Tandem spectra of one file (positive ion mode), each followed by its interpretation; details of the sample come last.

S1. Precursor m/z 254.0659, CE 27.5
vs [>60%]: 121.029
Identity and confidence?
Ion formula C11H12NO6+; adduct and structure open.
Peaks: 121.029 = C7H5O2+

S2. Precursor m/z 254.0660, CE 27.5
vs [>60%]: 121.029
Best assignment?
Ion formula C11H12NO6+; adduct and structure open.
Peaks: 121.029 = C7H5O2+

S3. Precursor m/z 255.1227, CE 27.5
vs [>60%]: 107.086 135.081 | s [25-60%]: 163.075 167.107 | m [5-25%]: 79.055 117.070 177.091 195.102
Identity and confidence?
Ion formula C13H19O5+; adduct and structure open.
Peaks: 79.055 = C6H7+; 107.086 = C8H11+; 117.070 = C9H9+; 135.081 = C9H11O+; 163.075 = C10H11O2+ loss of C3H8O3; 167.107 = C10H15O2+ loss of C3H4O3; 177.091 = C11H13O2+ loss of C2H6O3; 195.102 = C11H15O3+ loss of C2H4O2

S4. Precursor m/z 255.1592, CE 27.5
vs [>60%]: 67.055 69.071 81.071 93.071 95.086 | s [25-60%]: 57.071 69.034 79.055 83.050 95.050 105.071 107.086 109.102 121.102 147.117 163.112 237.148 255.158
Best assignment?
Ion formula C14H23O4+; adduct and structure open.
Peaks: 57.071 = C4H9+; 67.055 = C5H7+; 69.034 = C4H5O+; 69.071 = C5H9+; 79.055 = C6H7+; 81.071 = C6H9+; 83.050 = C5H7O+; 93.071 = C7H9+; 95.050 = C6H7O+; 95.086 = C7H11+; 105.071 = C8H9+; 107.086 = C8H11+; 109.102 = C8H13+; 121.102 = C9H13+; 147.117 = C11H15+; 163.112 = C11H15O+ loss of C3H8O3; 255.158 = precursor

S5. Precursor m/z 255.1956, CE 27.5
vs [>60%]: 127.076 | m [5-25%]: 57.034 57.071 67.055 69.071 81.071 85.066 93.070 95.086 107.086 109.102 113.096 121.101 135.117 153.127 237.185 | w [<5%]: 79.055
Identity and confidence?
Ion formula C15H27O3+; adduct and structure open.
Peaks: 57.034 = C3H5O+; 57.071 = C4H9+; 67.055 = C5H7+; 69.071 = C5H9+; 79.055 = C6H7+; 81.071 = C6H9+; 85.066 = C5H9O+; 93.070 = C7H9+; 95.086 = C7H11+; 107.086 = C8H11+; 109.102 = C8H13+; 113.096 = C7H13O+; 121.101 = C9H13+; 127.076 = C7H11O2+; 135.117 = C10H15+; 153.127 = C10H17O+; 237.185 = C15H25O2+ loss of H2O

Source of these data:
Species named by the depositors: Selaginella moellendorffii
Acquired on: Q Exactive
Dataset: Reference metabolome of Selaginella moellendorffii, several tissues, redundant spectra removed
